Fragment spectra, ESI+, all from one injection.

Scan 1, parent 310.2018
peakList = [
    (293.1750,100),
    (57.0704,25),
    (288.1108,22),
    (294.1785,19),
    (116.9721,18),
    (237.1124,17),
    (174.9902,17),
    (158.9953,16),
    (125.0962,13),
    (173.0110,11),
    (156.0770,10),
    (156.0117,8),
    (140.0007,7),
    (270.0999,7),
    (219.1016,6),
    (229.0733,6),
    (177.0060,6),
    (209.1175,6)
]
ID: Likely formula C17H24O4 ([M+NH4]+, ion C17H28NO4+). (p = 0.98). Retention 289 s.
Annotated peaks: 57.0704 = C4H9+; 125.0962 = C8H13O+; 209.1175 = C12H17O3+; 237.1124 = C13H17O4+ loss of C4H11N; 293.1750 = C17H25O4+ loss of NH3

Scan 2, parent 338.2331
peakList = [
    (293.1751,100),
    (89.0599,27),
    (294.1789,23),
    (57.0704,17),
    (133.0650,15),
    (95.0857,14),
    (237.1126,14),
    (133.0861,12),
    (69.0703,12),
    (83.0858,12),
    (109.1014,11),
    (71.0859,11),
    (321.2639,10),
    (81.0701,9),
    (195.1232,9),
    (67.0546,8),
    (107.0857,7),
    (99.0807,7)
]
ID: The ion is C19H32NO4+. (p = 0.93). Retention 293 s.
Annotated peaks: 57.0704 = C4H9+; 67.0546 = C5H7+; 69.0703 = C5H9+; 71.0859 = C5H11+; 81.0701 = C6H9+; 83.0858 = C6H11+; 95.0857 = C7H11+; 99.0807 = C6H11O+; 107.0857 = C8H11+; 109.1014 = C8H13+; 133.0650 = C9H9O+; 237.1126 = C13H17O4+; 293.1751 = C17H25O4+ loss of C2H7N

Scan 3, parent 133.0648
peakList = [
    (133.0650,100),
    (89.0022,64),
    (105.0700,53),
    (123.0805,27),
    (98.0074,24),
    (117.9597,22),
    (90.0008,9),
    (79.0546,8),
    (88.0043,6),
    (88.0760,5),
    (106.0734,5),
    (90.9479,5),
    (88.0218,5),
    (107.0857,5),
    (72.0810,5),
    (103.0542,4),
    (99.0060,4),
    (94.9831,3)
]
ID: The ion is C9H9O+. Likely class: Benzene and substituted derivatives. (p = 1.00). Retention 294 s.
Annotated peaks: 79.0546 = C6H7+ loss of C3H2O; 103.0542 = C8H7+ loss of CH2O; 105.0700 = C8H9+ loss of CO; 133.0650 = C9H9O+ (precursor)

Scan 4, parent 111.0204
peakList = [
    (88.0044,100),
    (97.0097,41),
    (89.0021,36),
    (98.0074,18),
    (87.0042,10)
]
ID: Unknown. Retention 295 s.

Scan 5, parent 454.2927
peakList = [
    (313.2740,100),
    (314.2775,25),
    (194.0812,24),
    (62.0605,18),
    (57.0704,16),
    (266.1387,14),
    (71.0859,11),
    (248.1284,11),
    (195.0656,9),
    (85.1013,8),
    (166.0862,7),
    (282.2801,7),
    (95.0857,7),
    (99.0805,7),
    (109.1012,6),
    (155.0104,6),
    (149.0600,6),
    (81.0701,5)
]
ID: Level 3: LPE 16:0 | C21H44NO7P | [M+H]+. Retention 299 s.
Annotated peaks: 57.0704 = C4H9+; 62.0605 = C2H8NO+; 71.0859 = C5H11+; 81.0701 = C6H9+; 85.1013 = C6H13+; 95.0857 = C7H11+; 99.0805 = C6H11O+; 109.1012 = C8H13+; 149.0600 = C9H9O2+; 155.0104 = C3H8O5P+; 166.0862 = C9H12NO2+; 194.0812 = C10H12NO3+; 195.0656 = C10H11O4+; 248.1284 = C14H18NO3+; 282.2801 = C18H36NO+; 313.2740 = C19H37O3+

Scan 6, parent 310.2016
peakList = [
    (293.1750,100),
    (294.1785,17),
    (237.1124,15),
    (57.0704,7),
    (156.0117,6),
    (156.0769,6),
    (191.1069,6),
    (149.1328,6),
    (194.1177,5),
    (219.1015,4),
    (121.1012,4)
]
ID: Likely formula C17H24O4 ([M+NH4]+, ion C17H28NO4+). (p = 0.95). Retention 299 s.
Annotated peaks: 57.0704 = C4H9+; 121.1012 = C9H13+; 149.1328 = C11H17+; 191.1069 = C12H15O2+; 194.1177 = C11H16NO2+; 237.1124 = C13H17O4+ loss of C4H11N; 293.1750 = C17H25O4+ loss of NH3

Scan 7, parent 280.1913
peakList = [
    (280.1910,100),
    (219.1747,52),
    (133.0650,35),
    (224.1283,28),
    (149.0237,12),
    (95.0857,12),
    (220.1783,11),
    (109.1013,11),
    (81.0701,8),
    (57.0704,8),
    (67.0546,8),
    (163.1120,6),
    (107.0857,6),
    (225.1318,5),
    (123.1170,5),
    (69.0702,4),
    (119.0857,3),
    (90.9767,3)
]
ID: The ion is C16H26NO3+. (p = 0.99). Retention 300 s.
Annotated peaks: 57.0704 = C4H9+; 67.0546 = C5H7+; 69.0702 = C5H9+; 81.0701 = C6H9+; 95.0857 = C7H11+; 107.0857 = C8H11+; 109.1013 = C8H13+; 119.0857 = C9H11+; 123.1170 = C9H15+; 133.0650 = C9H9O+; 149.0237 = C8H5O3+; 163.1120 = C11H15O+; 219.1747 = C15H23O+ loss of CH3NO2; 224.1283 = C12H18NO3+ loss of C4H8; 280.1910 = C16H26NO3+ (precursor)

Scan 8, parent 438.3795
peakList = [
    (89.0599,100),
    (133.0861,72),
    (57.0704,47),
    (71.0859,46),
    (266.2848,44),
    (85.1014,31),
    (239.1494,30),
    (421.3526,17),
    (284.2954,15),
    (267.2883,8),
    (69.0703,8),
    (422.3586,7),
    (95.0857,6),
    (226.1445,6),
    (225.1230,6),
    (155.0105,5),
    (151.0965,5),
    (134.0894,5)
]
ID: Likely formula C23H48O6 ([M+NH4]+, ion C23H52NO6+). Likely class: Organooxygen compounds. (p = 0.95). Retention 301 s.
Annotated peaks: 57.0704 = C4H9+; 69.0703 = C5H9+; 71.0859 = C5H11+; 85.1014 = C6H13+; 95.0857 = C7H11+; 151.0965 = C6H15O4+; 239.1494 = C10H23O6+; 421.3526 = C23H49O6+ loss of NH3
Chance of each structure for C23H48O6 [M+NH4]+: 0.30 2-[2-[2-[2-(2-tridecoxyethoxy)ethoxy]ethoxy]ethoxy]ethanol, CCCCCCCCCCCCCOCCOCCOCCOCCOCCO; 0.70 something else

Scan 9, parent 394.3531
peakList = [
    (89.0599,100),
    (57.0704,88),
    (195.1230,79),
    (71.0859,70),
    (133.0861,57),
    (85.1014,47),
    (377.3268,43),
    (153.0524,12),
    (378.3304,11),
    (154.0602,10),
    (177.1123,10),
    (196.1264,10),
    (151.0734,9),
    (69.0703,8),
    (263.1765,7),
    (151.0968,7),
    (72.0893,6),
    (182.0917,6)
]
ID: Likely formula C21H44O5 ([M+NH4]+, ion C21H48NO5+). Likely class: Organooxygen compounds. (p = 0.96). Retention 302 s.
Annotated peaks: 57.0704 = C4H9+; 69.0703 = C5H9+; 71.0859 = C5H11+; 85.1014 = C6H13+; 151.0968 = C6H15O4+; 195.1230 = C8H19O5+; 377.3268 = C21H45O5+ loss of NH3
Chance of each structure for C21H44O5 [M+NH4]+: 0.30 2-[2-[2-(2-tridecoxyethoxy)ethoxy]ethoxy]ethanol, CCCCCCCCCCCCCOCCOCCOCCOCCO; 0.05 2-[2-[2-[2-(11-methyldodecoxy)ethoxy]ethoxy]ethoxy]ethanol, CC(C)CCCCCCCCCCOCCOCCOCCOCCO; 0.65 something else

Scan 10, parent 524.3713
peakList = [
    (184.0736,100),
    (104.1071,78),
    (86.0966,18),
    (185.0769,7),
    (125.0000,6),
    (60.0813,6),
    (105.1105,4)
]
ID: Fragments are those of a lysophosphatidylcholine. Mass fits LPC 18:0, C26H54NO7P, as [M+H]+. Retention 303 s.
Annotated peaks: 60.0813 = C3H10N+; 86.0966 = C5H12N+; 104.1071 = C5H14NO+; 125.0000 = C2H6O4P+; 184.0736 = C5H15NO4P+

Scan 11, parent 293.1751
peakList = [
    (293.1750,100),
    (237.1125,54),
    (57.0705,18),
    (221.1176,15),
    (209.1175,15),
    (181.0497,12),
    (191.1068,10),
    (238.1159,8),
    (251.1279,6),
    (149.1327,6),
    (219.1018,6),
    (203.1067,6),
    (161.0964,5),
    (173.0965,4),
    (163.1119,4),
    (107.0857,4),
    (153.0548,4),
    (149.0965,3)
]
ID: Likely formula C17H24O4 ([M+H]+, ion C17H25O4+). (p = 0.96). Retention 303 s.
Annotated peaks: 57.0705 = C4H9+; 107.0857 = C8H11+; 149.0965 = C10H13O+; 149.1327 = C11H17+; 153.0548 = C8H9O3+; 161.0964 = C11H13O+; 163.1119 = C11H15O+; 173.0965 = C12H13O+; 181.0497 = C9H9O4+; 191.1068 = C12H15O2+; 203.1067 = C13H15O2+ loss of C4H10O2; 209.1175 = C12H17O3+ loss of C5H8O; 219.1018 = C13H15O3+ loss of C4H10O; 221.1176 = C13H17O3+ loss of C4H8O; 237.1125 = C13H17O4+ loss of C4H8; 251.1279 = C14H19O4+ loss of C3H6; 293.1750 = C17H25O4+ (precursor)

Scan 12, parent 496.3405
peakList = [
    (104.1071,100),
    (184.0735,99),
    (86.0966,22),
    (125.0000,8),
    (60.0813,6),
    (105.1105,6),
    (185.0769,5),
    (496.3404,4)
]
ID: Level 3: LPC 16:0 | C24H50NO7P | [M+H]+. Retention 304 s.
Annotated peaks: 60.0813 = C3H10N+; 86.0966 = C5H12N+; 104.1071 = C5H14NO+; 125.0000 = C2H6O4P+; 184.0735 = C5H15NO4P+; 496.3404 = C24H51NO7P+ (precursor)

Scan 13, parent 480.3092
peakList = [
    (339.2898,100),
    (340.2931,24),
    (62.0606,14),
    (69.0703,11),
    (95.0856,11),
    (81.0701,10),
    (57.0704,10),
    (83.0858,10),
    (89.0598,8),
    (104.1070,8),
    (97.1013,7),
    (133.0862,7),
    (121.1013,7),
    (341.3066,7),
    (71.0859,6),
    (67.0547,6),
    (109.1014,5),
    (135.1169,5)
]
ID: Lipid: LPE 18:1 (C23H46NO7P, [M+H]+). Retention 308 s.
Annotated peaks: 57.0704 = C4H9+; 62.0606 = C2H8NO+; 67.0547 = C5H7+; 69.0703 = C5H9+; 71.0859 = C5H11+; 81.0701 = C6H9+; 83.0858 = C6H11+; 89.0598 = C4H9O2+; 95.0856 = C7H11+; 97.1013 = C7H13+; 109.1014 = C8H13+; 121.1013 = C9H13+; 133.0862 = C6H13O3+; 135.1169 = C10H15+; 339.2898 = C21H39O3+

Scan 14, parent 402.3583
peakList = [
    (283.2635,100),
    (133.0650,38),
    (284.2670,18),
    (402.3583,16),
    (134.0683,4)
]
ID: Best ion formula, uncertain: C23H48NO4+. (p = 0.60). Retention 309 s.
Annotated peaks: 133.0650 = C9H9O+; 283.2635 = C18H35O2+; 402.3583 = C23H48NO4+ (precursor)

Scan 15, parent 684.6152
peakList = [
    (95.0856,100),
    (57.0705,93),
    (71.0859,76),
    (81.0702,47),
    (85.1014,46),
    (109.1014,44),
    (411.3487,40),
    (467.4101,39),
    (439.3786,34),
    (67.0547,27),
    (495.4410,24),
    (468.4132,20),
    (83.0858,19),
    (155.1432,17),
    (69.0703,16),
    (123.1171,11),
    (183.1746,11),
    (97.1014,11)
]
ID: Level 3: TG 38:0 | C41H78O6 | [M+NH4]+. Sum composition; the individual chains are not resolved. Retention 310 s.
Annotated peaks: 57.0705 = C4H9+; 67.0547 = C5H7+; 69.0703 = C5H9+; 71.0859 = C5H11+; 81.0702 = C6H9+; 83.0858 = C6H11+; 85.1014 = C6H13+; 95.0856 = C7H11+; 97.1014 = C7H13+; 109.1014 = C8H13+; 123.1171 = C9H15+; 155.1432 = C10H19O+; 183.1746 = C12H23O+; 411.3487 = C25H47O4+; 439.3786 = C27H51O4+; 467.4101 = C29H55O4+; 495.4410 = C31H59O4+

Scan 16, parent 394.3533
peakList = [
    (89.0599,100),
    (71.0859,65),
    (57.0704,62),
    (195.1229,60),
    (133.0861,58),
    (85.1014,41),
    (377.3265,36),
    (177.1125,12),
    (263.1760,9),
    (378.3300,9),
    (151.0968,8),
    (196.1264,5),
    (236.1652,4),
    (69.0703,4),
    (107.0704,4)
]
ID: Likely formula C21H44O5 ([M+NH4]+, ion C21H48NO5+). Likely class: Organooxygen compounds. (p = 0.99). Retention 312 s.
Annotated peaks: 57.0704 = C4H9+; 69.0703 = C5H9+; 71.0859 = C5H11+; 85.1014 = C6H13+; 107.0704 = C4H11O3+; 151.0968 = C6H15O4+; 195.1229 = C8H19O5+; 377.3265 = C21H45O5+ loss of NH3
Chance of each structure for C21H44O5 [M+NH4]+: 0.30 2-[2-[2-(2-tridecoxyethoxy)ethoxy]ethoxy]ethanol, CCCCCCCCCCCCCOCCOCCOCCOCCO; 0.05 2-[2-[2-[2-(11-methyldodecoxy)ethoxy]ethoxy]ethoxy]ethanol, CC(C)CCCCCCCCCCOCCOCCOCCOCCO; 0.65 something else

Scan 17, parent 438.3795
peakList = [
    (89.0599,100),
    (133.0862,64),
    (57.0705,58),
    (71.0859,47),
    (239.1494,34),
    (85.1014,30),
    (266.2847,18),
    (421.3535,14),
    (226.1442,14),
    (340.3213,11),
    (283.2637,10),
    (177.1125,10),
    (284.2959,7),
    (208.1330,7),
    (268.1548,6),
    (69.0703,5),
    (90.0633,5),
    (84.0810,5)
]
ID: Likely formula C23H48O6 ([M+NH4]+, ion C23H52NO6+). Likely class: Organooxygen compounds. (p = 0.96). Retention 313 s.
Annotated peaks: 57.0705 = C4H9+; 69.0703 = C5H9+; 71.0859 = C5H11+; 85.1014 = C6H13+; 239.1494 = C10H23O6+; 340.3213 = C21H42NO2+ loss of C2H10O4; 421.3535 = C23H49O6+ loss of NH3
Chance of each structure for C23H48O6 [M+NH4]+: 0.30 2-[2-[2-[2-(2-tridecoxyethoxy)ethoxy]ethoxy]ethoxy]ethanol, CCCCCCCCCCCCCOCCOCCOCCOCCOCCO; 0.70 something else

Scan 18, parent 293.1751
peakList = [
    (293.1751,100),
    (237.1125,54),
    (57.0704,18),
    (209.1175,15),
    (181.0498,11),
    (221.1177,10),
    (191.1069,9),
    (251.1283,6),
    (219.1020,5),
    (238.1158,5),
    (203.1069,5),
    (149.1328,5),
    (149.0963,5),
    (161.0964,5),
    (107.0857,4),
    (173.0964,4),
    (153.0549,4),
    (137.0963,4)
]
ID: The ion is C17H25O4+. (p = 1.00). Retention 314 s.
Annotated peaks: 57.0704 = C4H9+; 107.0857 = C8H11+; 137.0963 = C9H13O+; 149.0963 = C10H13O+; 149.1328 = C11H17+; 153.0549 = C8H9O3+; 161.0964 = C11H13O+; 173.0964 = C12H13O+; 181.0498 = C9H9O4+; 191.1069 = C12H15O2+; 203.1069 = C13H15O2+ loss of C4H10O2; 209.1175 = C12H17O3+ loss of C5H8O; 219.1020 = C13H15O3+ loss of C4H10O; 221.1177 = C13H17O3+ loss of C4H8O; 237.1125 = C13H17O4+ loss of C4H8; 251.1283 = C14H19O4+ loss of C3H6; 293.1751 = C17H25O4+ (precursor)

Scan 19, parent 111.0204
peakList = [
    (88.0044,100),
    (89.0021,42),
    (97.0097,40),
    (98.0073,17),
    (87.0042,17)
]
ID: No confident match or formula. Retention 314 s.

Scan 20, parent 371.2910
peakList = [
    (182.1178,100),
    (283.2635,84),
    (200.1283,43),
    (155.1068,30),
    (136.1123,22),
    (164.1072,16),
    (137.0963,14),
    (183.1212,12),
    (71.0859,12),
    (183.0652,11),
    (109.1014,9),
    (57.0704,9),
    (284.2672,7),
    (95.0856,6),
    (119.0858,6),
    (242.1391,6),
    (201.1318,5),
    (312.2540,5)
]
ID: The ion is C20H39N2O4+. Likely class: Fatty Acyls. (p = 1.00). Retention 320 s.
Annotated peaks: 57.0704 = C4H9+; 71.0859 = C5H11+; 95.0856 = C7H11+; 109.1014 = C8H13+; 119.0858 = C9H11+; 136.1123 = C9H14N+; 137.0963 = C9H13O+; 155.1068 = C9H15O2+; 164.1072 = C10H14NO+; 182.1178 = C10H16NO2+; 183.0652 = C9H11O4+; 200.1283 = C10H18NO3+; 242.1391 = C12H20NO4+; 283.2635 = C18H35O2+ loss of C2H4N2O2; 312.2540 = C18H34NO3+ loss of C2H5NO

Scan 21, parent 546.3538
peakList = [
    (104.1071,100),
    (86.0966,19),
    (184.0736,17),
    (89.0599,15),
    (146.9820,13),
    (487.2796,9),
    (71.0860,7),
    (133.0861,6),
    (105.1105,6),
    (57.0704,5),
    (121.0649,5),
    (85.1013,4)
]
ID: C26H54NO7P, [M+Na]+: LPC 18:0 or an isomer (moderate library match). Branching and the place of the chain on the backbone are not determined. Class: lysophosphatidylcholine. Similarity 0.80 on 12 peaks. Retention 321 s.
Annotated peaks: 57.0704 = C4H9+; 71.0860 = C5H11+; 85.1013 = C6H13+; 86.0966 = C5H12N+; 104.1071 = C5H14NO+; 146.9820 = C2H5NaO4P+; 487.2796 = C23H45NaO7P+ loss of C3H9N

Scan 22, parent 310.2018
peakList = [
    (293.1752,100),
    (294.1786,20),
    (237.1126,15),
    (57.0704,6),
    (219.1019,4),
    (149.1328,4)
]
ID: Likely formula C17H24O4 ([M+NH4]+, ion C17H28NO4+). (p = 0.97). Retention 321 s.
Annotated peaks: 57.0704 = C4H9+; 149.1328 = C11H17+; 237.1126 = C13H17O4+ loss of C4H11N; 293.1752 = C17H25O4+ loss of NH3

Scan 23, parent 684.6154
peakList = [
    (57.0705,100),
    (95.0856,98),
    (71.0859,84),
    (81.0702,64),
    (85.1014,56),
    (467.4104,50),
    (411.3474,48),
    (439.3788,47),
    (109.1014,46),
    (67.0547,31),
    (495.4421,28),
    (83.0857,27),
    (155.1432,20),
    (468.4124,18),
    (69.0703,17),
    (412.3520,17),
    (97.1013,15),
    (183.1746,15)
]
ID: [M+NH4]+ of TG 38:0, C41H78O6 (rule-based lipid annotation). Retention 321 s.
Annotated peaks: 57.0705 = C4H9+; 67.0547 = C5H7+; 69.0703 = C5H9+; 71.0859 = C5H11+; 81.0702 = C6H9+; 83.0857 = C6H11+; 85.1014 = C6H13+; 95.0856 = C7H11+; 97.1013 = C7H13+; 109.1014 = C8H13+; 155.1432 = C10H19O+; 183.1746 = C12H23O+; 411.3474 = C25H47O4+; 439.3788 = C27H51O4+; 467.4104 = C29H55O4+; 495.4421 = C31H59O4+

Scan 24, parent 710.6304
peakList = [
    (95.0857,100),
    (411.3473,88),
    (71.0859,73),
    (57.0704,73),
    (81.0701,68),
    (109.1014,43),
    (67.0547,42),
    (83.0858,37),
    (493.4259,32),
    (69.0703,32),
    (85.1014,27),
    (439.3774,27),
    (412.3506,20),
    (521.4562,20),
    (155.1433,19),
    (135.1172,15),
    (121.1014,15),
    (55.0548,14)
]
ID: Lipid: TG 40:1 (C43H80O6, [M+NH4]+). Retention 321 s.
Annotated peaks: 55.0548 = C4H7+; 57.0704 = C4H9+; 67.0547 = C5H7+; 69.0703 = C5H9+; 71.0859 = C5H11+; 81.0701 = C6H9+; 83.0858 = C6H11+; 85.1014 = C6H13+; 95.0857 = C7H11+; 109.1014 = C8H13+; 121.1014 = C9H13+; 135.1172 = C10H15+; 155.1433 = C10H19O+; 411.3473 = C25H47O4+; 493.4259 = C31H57O4+; 521.4562 = C33H61O4+

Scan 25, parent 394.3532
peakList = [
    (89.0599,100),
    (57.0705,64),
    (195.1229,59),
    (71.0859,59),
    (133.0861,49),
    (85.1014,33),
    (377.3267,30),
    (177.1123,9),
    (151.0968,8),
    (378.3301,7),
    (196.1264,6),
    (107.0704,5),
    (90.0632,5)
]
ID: Likely formula C21H44O5 ([M+NH4]+, ion C21H48NO5+). Likely class: Organooxygen compounds. (p = 0.99). Retention 323 s.
Annotated peaks: 57.0705 = C4H9+; 71.0859 = C5H11+; 85.1014 = C6H13+; 107.0704 = C4H11O3+; 151.0968 = C6H15O4+; 195.1229 = C8H19O5+; 377.3267 = C21H45O5+ loss of NH3
Chance of each structure for C21H44O5 [M+NH4]+: 0.30 2-[2-[2-(2-tridecoxyethoxy)ethoxy]ethoxy]ethanol, CCCCCCCCCCCCCOCCOCCOCCOCCO; 0.05 2-[2-[2-[2-(11-methyldodecoxy)ethoxy]ethoxy]ethoxy]ethanol, CC(C)CCCCCCCCCCOCCOCCOCCOCCO; 0.65 something else

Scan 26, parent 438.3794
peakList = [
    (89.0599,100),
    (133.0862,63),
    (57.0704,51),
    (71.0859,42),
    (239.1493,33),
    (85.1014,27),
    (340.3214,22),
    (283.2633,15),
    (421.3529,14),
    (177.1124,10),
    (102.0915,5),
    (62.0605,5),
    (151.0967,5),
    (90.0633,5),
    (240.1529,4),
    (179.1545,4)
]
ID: The ion is C23H52NO6+. Likely class: Organooxygen compounds. (p = 1.00). Retention 324 s.
Annotated peaks: 57.0704 = C4H9+; 71.0859 = C5H11+; 85.1014 = C6H13+; 151.0967 = C6H15O4+; 239.1493 = C10H23O6+; 340.3214 = C21H42NO2+ loss of C2H10O4; 421.3529 = C23H49O6+ loss of NH3

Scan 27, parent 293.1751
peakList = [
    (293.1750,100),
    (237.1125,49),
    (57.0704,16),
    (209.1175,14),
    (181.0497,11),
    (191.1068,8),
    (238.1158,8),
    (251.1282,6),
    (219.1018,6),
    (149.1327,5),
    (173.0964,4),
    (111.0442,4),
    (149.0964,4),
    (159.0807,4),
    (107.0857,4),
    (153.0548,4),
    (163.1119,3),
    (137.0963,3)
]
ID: The ion is C17H25O4+. (p = 1.00). Retention 325 s.
Annotated peaks: 57.0704 = C4H9+; 107.0857 = C8H11+; 111.0442 = C6H7O2+; 137.0963 = C9H13O+; 149.0964 = C10H13O+; 149.1327 = C11H17+; 153.0548 = C8H9O3+; 159.0807 = C11H11O+; 163.1119 = C11H15O+; 173.0964 = C12H13O+; 181.0497 = C9H9O4+; 191.1068 = C12H15O2+; 209.1175 = C12H17O3+ loss of C5H8O; 219.1018 = C13H15O3+ loss of C4H10O; 237.1125 = C13H17O4+ loss of C4H8; 251.1282 = C14H19O4+ loss of C3H6; 293.1750 = C17H25O4+ (precursor)

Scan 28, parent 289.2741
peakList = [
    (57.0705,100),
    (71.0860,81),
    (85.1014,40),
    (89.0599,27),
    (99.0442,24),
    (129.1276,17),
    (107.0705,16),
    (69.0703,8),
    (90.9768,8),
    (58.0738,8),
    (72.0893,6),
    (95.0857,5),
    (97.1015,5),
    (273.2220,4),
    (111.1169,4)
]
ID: Likely formula C17H36O3 ([M+H]+, ion C17H37O3+). Likely class: Organooxygen compounds. (p = 0.95). Retention 327 s.
Annotated peaks: 57.0705 = C4H9+; 69.0703 = C5H9+; 71.0860 = C5H11+; 85.1014 = C6H13+; 95.0857 = C7H11+; 97.1015 = C7H13+; 107.0705 = C4H11O3+; 111.1169 = C8H15+; 129.1276 = C8H17O+
Chance of each structure for C17H36O3 [M+H]+: 0.27 2-(2-tridecoxyethoxy)ethanol, CCCCCCCCCCCCCOCCOCCO; 0.73 something else

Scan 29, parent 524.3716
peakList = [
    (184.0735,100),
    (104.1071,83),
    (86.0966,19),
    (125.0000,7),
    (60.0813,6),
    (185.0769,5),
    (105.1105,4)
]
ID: Level 3: LPC 18:0 | C26H54NO7P | [M+H]+. Branching and the place of the chain on the backbone are not determined. Retention 329 s.
Annotated peaks: 60.0813 = C3H10N+; 86.0966 = C5H12N+; 104.1071 = C5H14NO+; 125.0000 = C2H6O4P+; 184.0735 = C5H15NO4P+

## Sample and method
Species: Mus musculus
MS platform: Q Exactive
Preparation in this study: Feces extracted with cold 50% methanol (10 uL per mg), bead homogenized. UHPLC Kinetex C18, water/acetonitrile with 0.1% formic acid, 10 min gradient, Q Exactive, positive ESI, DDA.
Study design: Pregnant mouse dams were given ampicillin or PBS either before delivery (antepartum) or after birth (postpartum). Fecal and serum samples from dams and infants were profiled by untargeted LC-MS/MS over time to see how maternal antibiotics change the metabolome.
Method: C18 positive mode DDA Q Exactive
Study: Maternal Infant Mouse Antibiotics
Repository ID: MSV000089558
